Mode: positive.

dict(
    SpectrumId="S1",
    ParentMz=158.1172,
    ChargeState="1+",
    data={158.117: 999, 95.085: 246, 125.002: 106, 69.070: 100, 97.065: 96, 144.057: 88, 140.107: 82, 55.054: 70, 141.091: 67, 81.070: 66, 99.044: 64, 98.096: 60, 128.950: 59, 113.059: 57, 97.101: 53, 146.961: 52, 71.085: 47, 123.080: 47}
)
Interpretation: Composition C8H16NO2+; not identified further. RT = 1.7 min.
Peak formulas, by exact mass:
  55.054 = C4H7+
  69.070 = C5H9+
  71.085 = C5H11+
  81.070 = C6H9+
  95.085 = C7H11+
  97.065 = C6H9O+
  97.101 = C7H13+
  99.044 = C5H7O2+
  113.059 = C6H9O2+
  123.080 = C8H11O+
  141.091 = C8H13O2+
  158.117 = C8H16NO2+ precursor

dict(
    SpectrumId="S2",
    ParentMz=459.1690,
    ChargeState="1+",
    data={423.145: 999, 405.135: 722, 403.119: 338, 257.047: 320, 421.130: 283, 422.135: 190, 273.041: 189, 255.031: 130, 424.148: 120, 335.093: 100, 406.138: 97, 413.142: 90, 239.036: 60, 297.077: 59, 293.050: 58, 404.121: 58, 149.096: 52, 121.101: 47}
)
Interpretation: Level 4: C20H20F2N8O3 | [M+H]+. RT = 1.8 min.
Peak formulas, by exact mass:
  149.096 = C10H13O+
  257.047 = C12H6FN4O2+
  273.041 = C12H6FN4O3+
  335.093 = C18H12FN4O2+
  403.119 = C17H15F2N7O3+•
  423.145 = C20H18FN7O3+•

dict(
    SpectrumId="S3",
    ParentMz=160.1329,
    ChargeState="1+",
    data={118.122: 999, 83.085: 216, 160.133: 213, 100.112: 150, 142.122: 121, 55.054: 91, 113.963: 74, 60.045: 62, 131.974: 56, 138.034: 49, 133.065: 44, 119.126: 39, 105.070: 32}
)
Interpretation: Composition C8H18NO2+; not identified further. RT = 2.1 min.
Peak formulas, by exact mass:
  55.054 = C4H7+
  60.045 = C2H6NO+
  83.085 = C6H11+
  100.112 = C6H14N+
  118.122 = C6H16NO+
  142.122 = C8H16NO+
  160.133 = C8H18NO2+ precursor

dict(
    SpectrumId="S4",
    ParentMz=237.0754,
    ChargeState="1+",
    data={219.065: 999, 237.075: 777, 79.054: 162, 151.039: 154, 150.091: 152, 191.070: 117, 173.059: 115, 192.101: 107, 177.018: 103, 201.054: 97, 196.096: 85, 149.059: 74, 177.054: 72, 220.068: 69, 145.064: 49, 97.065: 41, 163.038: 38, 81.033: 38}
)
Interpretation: Composition C12H13O5+; not identified further. RT = 2.1 min.
Peak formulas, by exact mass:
  79.054 = C6H7+
  97.065 = C6H9O+
  145.064 = C10H9O+
  149.059 = C9H9O2+
  151.039 = C8H7O3+
  173.059 = C11H9O2+
  177.018 = C9H5O4+
  177.054 = C10H9O3+
  191.070 = C11H11O3+
  201.054 = C12H9O3+
  219.065 = C12H11O4+
  237.075 = C12H13O5+ precursor

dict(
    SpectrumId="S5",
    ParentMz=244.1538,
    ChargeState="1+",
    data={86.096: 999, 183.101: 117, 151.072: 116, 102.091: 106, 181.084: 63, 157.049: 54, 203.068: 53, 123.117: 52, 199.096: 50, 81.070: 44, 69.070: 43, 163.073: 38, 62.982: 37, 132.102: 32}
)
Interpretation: Composition C12H22NO4+; not identified further. RT = 2.1 min.
Peak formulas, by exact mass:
  69.070 = C5H9+
  81.070 = C6H9+
  123.117 = C9H15+
  157.049 = C7H9O4+
  183.101 = C10H15O3+
  199.096 = C10H15O4+

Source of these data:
Species: Alternaria
MS platform: Q Exactive
Preparation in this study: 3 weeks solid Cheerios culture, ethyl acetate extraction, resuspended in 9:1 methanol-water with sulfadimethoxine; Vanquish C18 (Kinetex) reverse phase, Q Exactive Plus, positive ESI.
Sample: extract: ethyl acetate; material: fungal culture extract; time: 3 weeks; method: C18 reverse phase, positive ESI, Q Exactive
Project: Chemical and Genetic Fungal Diversity
Keywords: LCMS, ALTERNARIA
